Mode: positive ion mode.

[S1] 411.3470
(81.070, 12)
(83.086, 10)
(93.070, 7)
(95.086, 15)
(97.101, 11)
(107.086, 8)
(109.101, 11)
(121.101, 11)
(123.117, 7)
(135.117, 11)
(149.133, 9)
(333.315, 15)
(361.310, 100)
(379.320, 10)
Ion C25H47O4+, likely [M+H]+ of C25H46O4; structure open. Elutes at 11.6 min.
Fragment ions: 81.070 C6H9+; 83.086 C6H11+; 93.070 C7H9+; 95.086 C7H11+; 97.101 C7H13+; 107.086 C8H11+; 109.101 C8H13+; 121.101 C9H13+; 123.117 C9H15+; 135.117 C10H15+; 149.133 C11H17+; 333.315 C23H41O+ (C2H6O3 lost); 361.310 C24H41O2+ (CH6O2 lost); 379.320 C24H43O3+ (CH4O lost)

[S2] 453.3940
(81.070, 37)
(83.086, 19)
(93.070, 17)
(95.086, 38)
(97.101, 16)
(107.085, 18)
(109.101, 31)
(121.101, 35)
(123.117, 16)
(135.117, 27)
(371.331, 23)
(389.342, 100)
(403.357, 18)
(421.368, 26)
Ion C28H53O4+, likely [M+H]+ of C28H52O4; structure open. Class: Fatty Acyls. Elutes at 12.0 min.
Chance of each structure for C28H52O4 [M+H]+: dimethyl hexacos-13-enedioate, COC(=O)CCCCCCCCCCCC=CCCCCCCCCCCCC(=O)OC: 45%; other: 55%
Fragment ions: 81.070 C6H9+; 83.086 C6H11+; 93.070 C7H9+; 95.086 C7H11+; 97.101 C7H13+; 107.085 C8H11+; 109.101 C8H13+; 121.101 C9H13+; 123.117 C9H15+; 135.117 C10H15+; 371.331 C26H43O+ (C2H10O3 lost); 389.342 C26H45O2+ (C2H8O2 lost); 403.357 C27H47O2+ (CH6O2 lost); 421.368 C27H49O3+ (CH4O lost)

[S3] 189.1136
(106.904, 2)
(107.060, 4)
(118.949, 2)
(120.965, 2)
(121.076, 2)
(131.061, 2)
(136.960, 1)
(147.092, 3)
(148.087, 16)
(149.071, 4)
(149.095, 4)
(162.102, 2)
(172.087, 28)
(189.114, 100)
Ion formula C10H13N4+; adduct and structure open. Elutes at 13.1 min.
Fragment ions: 107.060 C6H7N2+ (C4H6N2 lost); 121.076 C7H9N2+ (C3H4N2 lost); 131.061 C8H7N2+ (C2H6N2 lost); 147.092 C9H11N2+ (CH2N2 lost); 148.087 C8H10N3+ (C2H3N lost); 149.095 C8H11N3+•; 162.102 C9H12N3+ (HCN lost); 172.087 C10H10N3+ (NH3 lost); 189.114 precursor

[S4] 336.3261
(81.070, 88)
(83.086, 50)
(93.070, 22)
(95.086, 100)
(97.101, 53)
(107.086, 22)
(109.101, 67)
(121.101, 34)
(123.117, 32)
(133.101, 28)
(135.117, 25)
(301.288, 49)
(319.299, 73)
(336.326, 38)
Ion C22H42NO+, likely [M+H]+ of C22H41NO; structure open. Elutes at 12.3 min.
Fragment ions: 81.070 C6H9+; 83.086 C6H11+; 93.070 C7H9+; 95.086 C7H11+; 97.101 C7H13+; 107.086 C8H11+; 109.101 C8H13+; 121.101 C9H13+; 123.117 C9H15+; 133.101 C10H13+; 135.117 C10H15+; 301.288 C22H37+ (H2O + NH3 lost); 319.299 C22H39O+ (NH3 lost); 336.326 precursor

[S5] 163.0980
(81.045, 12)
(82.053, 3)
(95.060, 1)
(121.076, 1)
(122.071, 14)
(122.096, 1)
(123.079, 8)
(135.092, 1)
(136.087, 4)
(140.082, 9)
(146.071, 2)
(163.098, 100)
Ion formula C8H11N4+; adduct and structure open. Elutes at 12.9 min.
Fragment ions: 81.045 C4H5N2+ (C4H6N2 lost); 95.060 C5H7N2+ (C3H4N2 lost); 121.076 C7H9N2+ (CH2N2 lost); 122.071 C6H8N3+ (C2H3N lost); 123.079 C6H9N3+•; 136.087 C7H10N3+ (HCN lost); 146.071 C8H8N3+ (NH3 lost); 163.098 precursor

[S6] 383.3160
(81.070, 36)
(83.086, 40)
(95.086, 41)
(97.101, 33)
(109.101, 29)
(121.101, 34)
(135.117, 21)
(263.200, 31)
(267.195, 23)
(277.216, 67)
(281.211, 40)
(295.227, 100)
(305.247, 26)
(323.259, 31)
Precursor ion composition C23H43O4+; no structure assigned. Elutes at 12.0 min.
Fragment ions: 81.070 C6H9+; 83.086 C6H11+; 95.086 C7H11+; 97.101 C7H13+; 109.101 C8H13+; 121.101 C9H13+; 135.117 C10H15+; 267.195 C16H27O3+ (C7H16O lost); 281.211 C17H29O3+ (C6H14O lost); 295.227 C18H31O3+ (C5H12O lost); 305.247 C20H33O2+ (C3H10O2 lost); 323.259 C20H35O3+ (C3H8O lost)

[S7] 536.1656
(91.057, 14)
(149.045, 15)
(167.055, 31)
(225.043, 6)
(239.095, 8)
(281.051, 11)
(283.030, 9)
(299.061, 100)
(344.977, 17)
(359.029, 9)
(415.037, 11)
Unassigned. Elutes at 12.1 min.

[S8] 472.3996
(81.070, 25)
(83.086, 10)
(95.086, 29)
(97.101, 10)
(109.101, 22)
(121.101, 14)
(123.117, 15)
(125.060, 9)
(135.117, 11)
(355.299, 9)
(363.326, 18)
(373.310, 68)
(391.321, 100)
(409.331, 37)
Ion formula C27H54NO5+; adduct and structure open. Elutes at 12.0 min.
Fragment ions: 81.070 C6H9+; 83.086 C6H11+; 95.086 C7H11+; 97.101 C7H13+; 109.101 C8H13+; 121.101 C9H13+; 123.117 C9H15+; 125.060 C7H9O2+; 135.117 C10H15+; 355.299 C25H39O+ (C2H15NO4 lost); 363.326 C24H43O2+ (C3H11NO3 lost); 373.310 C25H41O2+ (C2H13NO3 lost); 391.321 C25H43O3+ (C2H11NO2 lost); 409.331 C25H45O4+ (C2H9NO lost)

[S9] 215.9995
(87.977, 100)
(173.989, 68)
Unassigned. Elutes at 13.0 min.

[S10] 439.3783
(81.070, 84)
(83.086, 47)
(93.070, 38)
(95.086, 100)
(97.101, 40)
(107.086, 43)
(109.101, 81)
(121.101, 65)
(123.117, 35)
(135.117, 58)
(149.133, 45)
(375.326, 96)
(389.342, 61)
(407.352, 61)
Ion C27H51O4+, likely [M+H]+ of C27H50O4; structure open. Class: Fatty Acyls. Elutes at 11.6 min.
Fragment ions: 81.070 C6H9+; 83.086 C6H11+; 93.070 C7H9+; 95.086 C7H11+; 97.101 C7H13+; 107.086 C8H11+; 109.101 C8H13+; 121.101 C9H13+; 123.117 C9H15+; 135.117 C10H15+; 149.133 C11H17+; 375.326 C25H43O2+ (C2H8O2 lost); 389.342 C26H45O2+ (CH6O2 lost); 407.352 C26H47O3+ (CH4O lost)

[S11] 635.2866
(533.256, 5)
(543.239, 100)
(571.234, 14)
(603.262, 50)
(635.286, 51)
Ion C37H39N4O6+, likely [M+H]+ of C37H38N4O6; structure open. Class: Tetrapyrroles and derivatives. Elutes at 11.8 min.
Chance of each structure for C37H38N4O6 [M+H]+: C=Cc1c(C)c2cc3[nH]c(cc4nc(c(CC(=O)OC)c5nc(cc1[nH]2)C(C)=C5C(=O)OC)C(CCC(=O)OC)=C4C)c(C)c3C=C: 27%; other: 73%
Fragment ions: 533.256 C33H33N4O3+ (C4H6O3 lost); 543.239 C34H31N4O3+ (C3H8O3 lost); 571.234 C35H31N4O4+ (C2H8O2 lost); 603.262 C36H35N4O5+ (CH4O lost); 635.286 precursor

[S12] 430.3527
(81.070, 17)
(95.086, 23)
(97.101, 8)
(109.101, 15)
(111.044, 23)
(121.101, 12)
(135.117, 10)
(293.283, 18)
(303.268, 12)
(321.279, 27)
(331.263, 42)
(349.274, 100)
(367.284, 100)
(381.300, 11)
Ion C24H48NO5+, likely [M+NH4]+ of C24H44O5; structure open. Elutes at 11.5 min.
Chance of each structure for C24H44O5 [M+NH4]+: CCCCCCCCCCCCCCCCC1(OC)C=CC(CC(=O)OC)OO1: 17%; other: 83%
Fragment ions: 81.070 C6H9+; 95.086 C7H11+; 97.101 C7H13+; 109.101 C8H13+; 111.044 C6H7O2+; 121.101 C9H13+; 135.117 C10H15+; 293.283 C20H37O+ (C4H11NO4 lost); 303.268 C21H35O+ (C3H13NO4 lost); 321.279 C21H37O2+ (C3H11NO3 lost); 331.263 C22H35O2+ (C2H13NO3 lost); 349.274 C22H37O3+ (C2H11NO2 lost); 367.284 C22H39O4+ (C2H9NO lost); 381.300 C23H41O4+ (CH7NO lost)

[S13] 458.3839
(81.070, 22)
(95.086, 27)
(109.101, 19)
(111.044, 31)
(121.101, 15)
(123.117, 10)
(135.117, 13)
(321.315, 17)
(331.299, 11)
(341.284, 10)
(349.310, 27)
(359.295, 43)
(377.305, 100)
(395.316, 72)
Ion formula C26H52NO5+; adduct and structure open. Elutes at 11.8 min.
Fragment ions: 81.070 C6H9+; 95.086 C7H11+; 109.101 C8H13+; 111.044 C6H7O2+; 121.101 C9H13+; 123.117 C9H15+; 135.117 C10H15+; 321.315 C22H41O+ (C4H11NO4 lost); 331.299 C23H39O+ (C3H13NO4 lost); 341.284 C24H37O+ (C2H15NO4 lost); 349.310 C23H41O2+ (C3H11NO3 lost); 359.295 C24H39O2+ (C2H13NO3 lost); 377.305 C24H41O3+ (C2H11NO2 lost); 395.316 C24H43O4+ (C2H9NO lost)

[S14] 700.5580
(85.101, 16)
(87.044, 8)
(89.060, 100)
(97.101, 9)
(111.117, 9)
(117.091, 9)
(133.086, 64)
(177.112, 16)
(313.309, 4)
Ion C36H78NO11+, likely [M+NH4]+ of C36H74O11; structure open. Elutes at 11.8 min.
Chance of each structure for C36H74O11 [M+NH4]+: CCCCCCCCCCCCCCCCOCCOCCOCCOCCOCCOCCOCCOCCOCCOCCO: 50%; other: 50%
Fragment ions: 85.101 C6H13+; 87.044 C4H7O2+; 89.060 C4H9O2+; 97.101 C7H13+; 111.117 C8H15+; 117.091 C6H13O2+; 133.086 C6H13O3+; 177.112 C8H17O4+; 313.309 C20H41O2+

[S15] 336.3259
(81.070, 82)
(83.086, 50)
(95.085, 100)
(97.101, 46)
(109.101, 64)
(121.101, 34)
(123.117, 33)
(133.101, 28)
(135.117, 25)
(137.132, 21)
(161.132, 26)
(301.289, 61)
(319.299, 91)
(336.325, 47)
Ion C22H42NO+, likely [M+H]+ of C22H41NO; structure open. Elutes at 11.8 min.
Fragment ions: 81.070 C6H9+; 83.086 C6H11+; 95.085 C7H11+; 97.101 C7H13+; 109.101 C8H13+; 121.101 C9H13+; 123.117 C9H15+; 133.101 C10H13+; 135.117 C10H15+; 137.132 C10H17+ (C12H25NO lost); 161.132 C12H17+ (C10H25NO lost); 301.289 C22H37+ (H2O + NH3 lost); 319.299 C22H39O+ (NH3 lost); 336.325 precursor

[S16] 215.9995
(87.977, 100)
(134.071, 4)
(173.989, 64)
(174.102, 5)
No annotation. Elutes at 12.9 min.

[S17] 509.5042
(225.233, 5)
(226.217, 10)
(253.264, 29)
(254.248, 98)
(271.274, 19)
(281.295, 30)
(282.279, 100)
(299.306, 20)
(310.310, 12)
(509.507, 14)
Ion C32H65N2O2+, likely [M+H]+ of C32H64N2O2; structure open. Class: Fatty Acyls. Elutes at 12.0 min.
Chance of each structure for C32H64N2O2 [M+H]+: N-[2-(tetradecanoylamino)ethyl]hexadecanamide, CCCCCCCCCCCCCCCC(=O)NCCNC(=O)CCCCCCCCCCCCC: 50%; other: 50%
Fragment ions: 225.233 C14H29N2+; 226.217 C14H28NO+; 253.264 C16H33N2+; 254.248 C16H32NO+; 271.274 C16H35N2O+; 281.295 C18H37N2+; 282.279 C18H36NO+; 299.306 C18H39N2O+; 310.310 C20H40NO+ (C12H25NO lost); 509.507 precursor

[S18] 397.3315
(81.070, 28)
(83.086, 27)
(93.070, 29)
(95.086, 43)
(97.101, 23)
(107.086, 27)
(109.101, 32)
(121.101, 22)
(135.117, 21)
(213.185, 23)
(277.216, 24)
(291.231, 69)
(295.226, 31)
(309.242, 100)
Ion formula C24H45O4+; adduct and structure open. Elutes at 12.2 min.
Fragment ions: 81.070 C6H9+; 83.086 C6H11+; 93.070 C7H9+; 95.086 C7H11+; 97.101 C7H13+; 107.086 C8H11+; 109.101 C8H13+; 121.101 C9H13+; 135.117 C10H15+; 213.185 C13H25O2+ (C11H20O2 lost); 295.226 C18H31O3+ (C6H14O lost); 309.242 C19H33O3+ (C5H12O lost)

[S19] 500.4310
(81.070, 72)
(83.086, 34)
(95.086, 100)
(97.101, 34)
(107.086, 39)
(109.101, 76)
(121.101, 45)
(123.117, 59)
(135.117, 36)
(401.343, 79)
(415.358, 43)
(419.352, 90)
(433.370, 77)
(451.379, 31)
Ion C29H58NO5+, likely [M+NH4]+ of C29H54O5; structure open. Elutes at 11.8 min.
Fragment ions: 81.070 C6H9+; 83.086 C6H11+; 95.086 C7H11+; 97.101 C7H13+; 107.086 C8H11+; 109.101 C8H13+; 121.101 C9H13+; 123.117 C9H15+; 135.117 C10H15+; 415.358 C28H47O2+ (CH11NO3 lost); 419.352 C27H47O3+ (C2H11NO2 lost); 451.379 C28H51O4+ (CH7NO lost)

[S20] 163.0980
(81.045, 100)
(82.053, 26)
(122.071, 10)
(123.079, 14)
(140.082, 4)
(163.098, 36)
Ion formula C8H11N4+; adduct and structure open. Elutes at 12.4 min.
Fragment ions: 81.045 C4H5N2+ (C4H6N2 lost); 122.071 C6H8N3+ (C2H3N lost); 123.079 C6H9N3+•; 163.098 precursor

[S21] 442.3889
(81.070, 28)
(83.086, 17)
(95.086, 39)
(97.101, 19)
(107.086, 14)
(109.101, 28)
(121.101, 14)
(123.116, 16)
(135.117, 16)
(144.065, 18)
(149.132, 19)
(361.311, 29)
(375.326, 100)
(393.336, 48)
Ion formula C26H52NO4+; adduct and structure open. Elutes at 11.7 min.
Fragment ions: 81.070 C6H9+; 83.086 C6H11+; 95.086 C7H11+; 97.101 C7H13+; 107.086 C8H11+; 109.101 C8H13+; 121.101 C9H13+; 123.116 C9H15+; 135.117 C10H15+; 149.132 C11H17+; 361.311 C24H41O2+ (C2H11NO2 lost); 375.326 C25H43O2+ (CH9NO2 lost); 393.336 C25H45O3+ (CH7NO lost)

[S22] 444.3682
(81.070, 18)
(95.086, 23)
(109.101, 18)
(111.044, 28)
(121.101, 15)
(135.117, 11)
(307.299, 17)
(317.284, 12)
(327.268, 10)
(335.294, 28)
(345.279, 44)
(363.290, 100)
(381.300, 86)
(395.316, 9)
Ion formula C25H50NO5+; adduct and structure open. Elutes at 11.6 min.
Fragment ions: 81.070 C6H9+; 95.086 C7H11+; 109.101 C8H13+; 111.044 C6H7O2+; 121.101 C9H13+; 135.117 C10H15+; 307.299 C21H39O+ (C4H11NO4 lost); 317.284 C22H37O+ (C3H13NO4 lost); 327.268 C23H35O+ (C2H15NO4 lost); 335.294 C22H39O2+ (C3H11NO3 lost); 345.279 C23H37O2+ (C2H13NO3 lost); 363.290 C23H39O3+ (C2H11NO2 lost); 381.300 C23H41O4+ (C2H9NO lost); 395.316 C24H43O4+ (CH7NO lost)

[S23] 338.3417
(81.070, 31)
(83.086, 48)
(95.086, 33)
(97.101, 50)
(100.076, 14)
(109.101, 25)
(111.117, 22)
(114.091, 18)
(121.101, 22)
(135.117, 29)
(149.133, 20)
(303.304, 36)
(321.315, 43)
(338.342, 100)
Ion C22H44NO+, likely [M+H]+ of C22H43NO; structure open. Class: Fatty Acyls. Elutes at 12.4 min.
Fragment ions: 81.070 C6H9+; 83.086 C6H11+; 95.086 C7H11+; 97.101 C7H13+; 100.076 C5H10NO+; 109.101 C8H13+; 111.117 C8H15+; 114.091 C6H12NO+; 121.101 C9H13+; 135.117 C10H15+; 149.133 C11H17+ (C11H27NO lost); 303.304 C22H39+ (H2O + NH3 lost); 321.315 C22H41O+ (NH3 lost); 338.342 precursor

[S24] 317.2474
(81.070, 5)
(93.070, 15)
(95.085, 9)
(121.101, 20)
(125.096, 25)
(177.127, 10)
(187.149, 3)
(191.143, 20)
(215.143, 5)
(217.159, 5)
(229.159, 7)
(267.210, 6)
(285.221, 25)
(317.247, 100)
Ion formula C21H33O2+; adduct and structure open. Elutes at 11.5 min.
Fragment ions: 81.070 C6H9+; 93.070 C7H9+; 95.085 C7H11+; 121.101 C9H13+ (C12H20O2 lost); 125.096 C8H13O+ (C13H20O lost); 177.127 C12H17O+ (C9H16O lost); 187.149 C14H19+ (C7H14O2 lost); 191.143 C13H19O+ (C8H14O lost); 215.143 C15H19O+ (C6H14O lost); 217.159 C15H21O+ (C6H12O lost); 229.159 C16H21O+ (C5H12O lost); 267.210 C20H27+ (CH6O2 lost); 285.221 C20H29O+ (CH4O lost); 317.247 precursor

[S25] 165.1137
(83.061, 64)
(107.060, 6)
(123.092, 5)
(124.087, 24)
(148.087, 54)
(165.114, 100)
Ion formula C8H13N4+; adduct and structure open. Elutes at 13.0 min.
Fragment ions: 83.061 C4H7N2+ (C4H6N2 lost); 107.060 C6H7N2+ (C2H6N2 lost); 123.092 C7H11N2+ (CH2N2 lost); 124.087 C6H10N3+ (C2H3N lost); 148.087 C8H10N3+ (NH3 lost); 165.114 precursor

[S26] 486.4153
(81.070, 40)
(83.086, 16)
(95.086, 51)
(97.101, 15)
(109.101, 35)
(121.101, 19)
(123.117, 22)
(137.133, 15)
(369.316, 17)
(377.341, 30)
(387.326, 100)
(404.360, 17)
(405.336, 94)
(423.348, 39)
Ion formula C28H56NO5+; adduct and structure open. Elutes at 12.3 min.
Fragment ions: 81.070 C6H9+; 83.086 C6H11+; 95.086 C7H11+; 97.101 C7H13+; 109.101 C8H13+; 121.101 C9H13+; 123.117 C9H15+; 137.133 C10H17+; 369.316 C26H41O+ (C2H15NO4 lost); 377.341 C25H45O2+ (C3H11NO3 lost); 387.326 C26H43O2+ (C2H13NO3 lost); 405.336 C26H45O3+ (C2H11NO2 lost); 423.348 C26H47O4+ (C2H9NO lost)

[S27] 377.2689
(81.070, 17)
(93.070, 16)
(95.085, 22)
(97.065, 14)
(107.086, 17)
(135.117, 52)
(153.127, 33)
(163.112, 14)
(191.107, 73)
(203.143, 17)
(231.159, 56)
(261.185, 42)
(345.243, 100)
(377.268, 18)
Ion formula C23H37O4+; adduct and structure open. Elutes at 11.5 min.
Fragment ions: 81.070 C6H9+; 93.070 C7H9+; 95.085 C7H11+; 97.065 C6H9O+; 107.086 C8H11+; 135.117 C10H15+; 153.127 C10H17O+; 163.112 C11H15O+; 191.107 C12H15O2+ (C11H22O2 lost); 203.143 C14H19O+ (C9H18O3 lost); 231.159 C12H23O4+ (C11H14 lost); 261.185 C17H25O2+ (C6H12O2 lost); 345.243 C22H33O3+ (CH4O lost); 377.268 precursor

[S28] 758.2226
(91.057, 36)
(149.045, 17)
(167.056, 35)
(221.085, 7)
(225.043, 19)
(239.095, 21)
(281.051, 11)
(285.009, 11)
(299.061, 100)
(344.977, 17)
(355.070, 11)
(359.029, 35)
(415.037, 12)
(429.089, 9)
No confident match or formula. Elutes at 12.9 min.

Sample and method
Source given for the study: environmental samples
MS platform: Q Exactive
Sample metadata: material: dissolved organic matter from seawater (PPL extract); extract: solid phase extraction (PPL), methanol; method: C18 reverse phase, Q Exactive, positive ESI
Dataset: Lab ETNP 2017 and 2018
Accession: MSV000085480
